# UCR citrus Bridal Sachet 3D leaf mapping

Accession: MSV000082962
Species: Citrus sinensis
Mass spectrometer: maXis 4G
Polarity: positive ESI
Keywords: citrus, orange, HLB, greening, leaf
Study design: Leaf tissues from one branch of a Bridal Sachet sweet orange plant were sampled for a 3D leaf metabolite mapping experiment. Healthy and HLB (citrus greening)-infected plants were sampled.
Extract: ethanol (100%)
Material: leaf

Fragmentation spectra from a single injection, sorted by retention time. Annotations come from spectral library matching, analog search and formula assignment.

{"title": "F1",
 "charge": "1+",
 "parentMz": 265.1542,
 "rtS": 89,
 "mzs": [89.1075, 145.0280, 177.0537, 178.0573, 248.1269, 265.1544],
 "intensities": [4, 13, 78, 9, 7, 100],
 "assignment": ["C4H13N2+ from *NCCCCN", "C9H5O2+", "C10H9O3+ feruloyl acylium", "", "C14H18NO3+ (loss of NH3)", "C14H21N2O3+ (precursor)"]}
Result: [M+H]+, C14H20N2O3, COc1cc(C=CC(=O)NCCCCN)ccc1O, Feruloylputrescine [level 2]. Class: Phenylpropanoids and polyketides > Cinnamic acids and derivatives.

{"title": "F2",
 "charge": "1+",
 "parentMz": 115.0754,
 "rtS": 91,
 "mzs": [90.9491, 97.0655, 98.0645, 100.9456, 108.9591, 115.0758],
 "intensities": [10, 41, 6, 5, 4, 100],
 "assignment": ["", "C6H9O+ (loss of H2O)", "", "", "", "C6H11O2+ (precursor)"]}
Result: Likely formula C6H10O2 ([M+H]+, ion C6H11O2+). (p = 0.95).
Chance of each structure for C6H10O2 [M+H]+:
  0.31 Caprolactone, O=C1CCCCCO1
  0.04 5-Hexanolide, CC1CCCC(=O)O1
  0.04 Hexane-2,5-dione, CC(=O)CCC(C)=O
  0.03 Gamma-Caprolactone, CCC1CCC(=O)O1
  0.58 not listed

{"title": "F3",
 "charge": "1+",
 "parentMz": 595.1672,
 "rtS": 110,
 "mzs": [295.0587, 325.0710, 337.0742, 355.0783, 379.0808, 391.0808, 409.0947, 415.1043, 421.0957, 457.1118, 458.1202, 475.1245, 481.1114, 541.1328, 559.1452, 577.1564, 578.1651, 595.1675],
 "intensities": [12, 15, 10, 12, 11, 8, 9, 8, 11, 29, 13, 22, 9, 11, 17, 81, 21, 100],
 "assignment": ["C17H11O5+", "C18H13O6+", "C12H17O11+", "C19H15O7+", "", "", "C15H21O13+", "", "C16H21O13+", "C23H21O10+", "", "C23H23O11+", "C25H21O10+", "C27H25O12+ (loss of 3 H2O)", "C27H27O13+ (loss of 2 H2O)", "C27H29O14+ (loss of H2O)", "", "C27H31O15+ (precursor)"]}
Result: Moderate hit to Vicenin 2, O=c1cc(-c2ccc(O)cc2)oc2c(C3OC(CO)C(O)C(O)C3O)c(O)c(C3OC(CO)C(O)C(O)C3O)c(O)c12; C27H30O15 as [M+H]+. The formula is firmer than the structure.

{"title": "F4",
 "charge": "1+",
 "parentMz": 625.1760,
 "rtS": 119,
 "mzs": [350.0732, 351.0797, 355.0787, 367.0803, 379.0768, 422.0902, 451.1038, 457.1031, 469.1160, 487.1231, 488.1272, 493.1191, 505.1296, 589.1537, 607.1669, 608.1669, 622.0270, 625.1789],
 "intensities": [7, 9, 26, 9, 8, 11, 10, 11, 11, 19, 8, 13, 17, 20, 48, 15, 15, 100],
 "assignment": ["", "", "C19H15O7+", "C20H15O7+", "", "", "C17H23O14+", "", "C17H25O15+", "", "", "C19H25O15+", "C24H25O12+", "C28H29O14+ (loss of 2 H2O)", "C28H31O15+ (loss of H2O)", "", "", "C28H33O16+ (precursor)"]}
Result: Composition C28H33O16+; not identified further. (p = 0.97)

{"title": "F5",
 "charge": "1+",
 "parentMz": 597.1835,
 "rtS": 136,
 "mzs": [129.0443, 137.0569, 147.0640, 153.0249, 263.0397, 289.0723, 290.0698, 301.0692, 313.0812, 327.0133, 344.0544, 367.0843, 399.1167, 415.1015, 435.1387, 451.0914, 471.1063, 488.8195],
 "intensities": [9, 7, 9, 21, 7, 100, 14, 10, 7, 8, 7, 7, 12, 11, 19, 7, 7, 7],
 "assignment": ["", "", "C6H11O4+", "", "C9H11O9+", "C15H13O6+", "", "C16H13O6+", "", "", "", "C13H19O12+", "", "C21H19O9+", "C25H23O7+", "", "", ""]}
Result: Composition C27H33O15+; not identified further. Likely class: Flavonoids. (p = 0.94)

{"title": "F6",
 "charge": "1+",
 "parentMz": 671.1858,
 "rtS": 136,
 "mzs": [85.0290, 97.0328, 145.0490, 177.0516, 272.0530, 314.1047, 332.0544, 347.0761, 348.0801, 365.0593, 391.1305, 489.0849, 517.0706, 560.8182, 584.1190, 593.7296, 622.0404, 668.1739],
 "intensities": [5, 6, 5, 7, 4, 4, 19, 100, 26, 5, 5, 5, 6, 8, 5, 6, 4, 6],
 "assignment": ["C4H5O2+", "", "C6H9O4+", "", "", "", "", "C17H15O8+", "", "", "", "C19H21O15+", "", "", "", "", "", ""]}
Result: Likely formula C29H34O18 ([M+H]+, ion C29H35O18+). Likely class: Flavonoids. (p = 0.73)

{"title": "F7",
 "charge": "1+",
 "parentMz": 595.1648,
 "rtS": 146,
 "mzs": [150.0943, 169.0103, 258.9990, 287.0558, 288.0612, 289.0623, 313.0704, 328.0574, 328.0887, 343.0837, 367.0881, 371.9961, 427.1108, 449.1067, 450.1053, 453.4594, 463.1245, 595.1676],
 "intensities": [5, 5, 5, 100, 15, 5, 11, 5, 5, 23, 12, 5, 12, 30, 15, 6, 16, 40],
 "assignment": ["", "", "", "C15H11O6+", "", "", "C17H13O6+", "", "", "C11H19O12+", "C13H19O12+", "", "C15H23O14+", "C21H21O11+", "", "", "C22H23O11+", "C27H31O15+ (precursor)"]}
Result: Composition C27H31O15+; not identified further. Likely class: Flavonoids. (p = 1.00)

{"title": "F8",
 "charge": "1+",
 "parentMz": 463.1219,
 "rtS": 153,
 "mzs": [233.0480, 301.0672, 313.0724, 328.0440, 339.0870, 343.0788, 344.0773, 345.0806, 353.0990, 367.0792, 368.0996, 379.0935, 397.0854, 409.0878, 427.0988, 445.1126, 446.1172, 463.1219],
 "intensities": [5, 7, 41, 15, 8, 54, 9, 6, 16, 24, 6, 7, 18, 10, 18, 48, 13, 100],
 "assignment": ["C5H13O10+", "C16H13O6+", "", "", "C19H15O6+", "C18H15O7+", "", "", "C20H17O6+", "C20H15O7+ (loss of C2H8O4)", "", "", "", "C22H17O8+ (loss of 3 H2O)", "C22H19O9+ (loss of 2 H2O)", "C22H21O10+ (loss of H2O)", "", "C22H23O11+ (precursor)"]}
Result: Composition C22H23O11+; not identified further. Likely class: Flavonoids. (p = 1.00)

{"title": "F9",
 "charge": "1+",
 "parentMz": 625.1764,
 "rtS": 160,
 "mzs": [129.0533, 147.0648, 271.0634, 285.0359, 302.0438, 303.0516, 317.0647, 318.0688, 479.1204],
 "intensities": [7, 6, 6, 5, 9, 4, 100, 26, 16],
 "assignment": ["C6H9O3+", "C6H11O4+", "", "", "", "", "C16H13O7+", "", "C22H23O12+"]}
Result: Level 3: C28H32O16 | [M+H]+ | isorhamnetin-3-O-rutinoside or isomer | COc1cc(-c2oc3cc(O)cc(O)c3c(=O)c2OC2OC(COC3OC(C)C(O)C(O)C3O)C(O)C(O)C2O)ccc1O Ambiguous: Isorhamnetin 3-O-neohesperidoside (COc1cc(-c2oc3cc(O)cc(O)c3c(=O)c2OC2OC(CO)C(O)C(O)C2OC2OC(C)C(O)C(O)C2O)ccc1O) fits too.

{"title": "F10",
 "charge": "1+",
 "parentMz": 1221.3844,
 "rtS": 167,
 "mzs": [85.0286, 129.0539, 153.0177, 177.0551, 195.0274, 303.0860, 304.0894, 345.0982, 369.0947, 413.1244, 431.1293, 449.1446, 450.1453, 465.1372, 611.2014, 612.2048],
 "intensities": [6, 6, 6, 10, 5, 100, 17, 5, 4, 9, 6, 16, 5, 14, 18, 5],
 "assignment": ["C4H5O2+", "C6H9O3+", "C7H5O4+", "C10H9O3+", "C9H7O5+", "C16H15O6+", "", "", "C20H17O7+", "", "", "", "", "C22H25O11+", "", ""]}
Result: Composition C56H69O30+; not identified further. Likely class: Flavonoids. (p = 1.00).
Chance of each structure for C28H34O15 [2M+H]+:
  0.30 Hesperidin, COc1ccc(C2CC(=O)c3c(O)cc(OC4OC(COC5OC(C)C(O)C(O)C5O)C(O)C(O)C4O)cc3O2)cc1O
  0.15 Neohesperidin, COc1ccc(C2CC(=O)c3c(O)cc(OC4OC(CO)C(O)C(O)C4OC4OC(C)C(O)C(O)C4O)cc3O2)cc1O
  0.04 Clematin, COc1cc(C2CC(=O)c3c(O)cc(OC4OC(COC5OC(C)C(O)C(O)C5O)C(O)C(O)C4O)cc3O2)ccc1O
  0.51 not listed

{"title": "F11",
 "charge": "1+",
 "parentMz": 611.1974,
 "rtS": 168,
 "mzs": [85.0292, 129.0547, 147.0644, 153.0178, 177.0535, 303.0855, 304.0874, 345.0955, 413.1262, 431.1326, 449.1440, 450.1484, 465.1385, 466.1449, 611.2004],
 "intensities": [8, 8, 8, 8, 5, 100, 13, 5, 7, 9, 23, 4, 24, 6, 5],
 "assignment": ["C4H5O2+", "C6H9O3+", "C6H11O4+", "C7H5O4+", "C10H9O3+", "C16H15O6+", "", "C18H17O7+", "C15H25O13+", "C22H23O9+", "C22H25O10+", "", "C22H25O11+", "", "C28H35O15+ (precursor)"]}
Result: Neutral formula C28H34O15 ([M+H]+); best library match Hesperidin, SMILES COc1ccc(C2CC(=O)c3c(O)cc(OC4OC(COC5OC(C)C(O)C(O)C5O)C(O)C(O)C4O)cc3O2)cc1O. No standard was run, so an isomer is possible. Belongs to Phenylpropanoids and polyketides / Flavonoids.

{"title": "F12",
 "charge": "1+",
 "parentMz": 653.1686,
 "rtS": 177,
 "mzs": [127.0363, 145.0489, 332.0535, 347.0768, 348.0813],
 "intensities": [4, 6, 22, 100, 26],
 "assignment": ["", "C6H9O4+", "", "C17H15O8+", ""]}
Result: Composition C29H33O17+; not identified further. (p = 1.00)
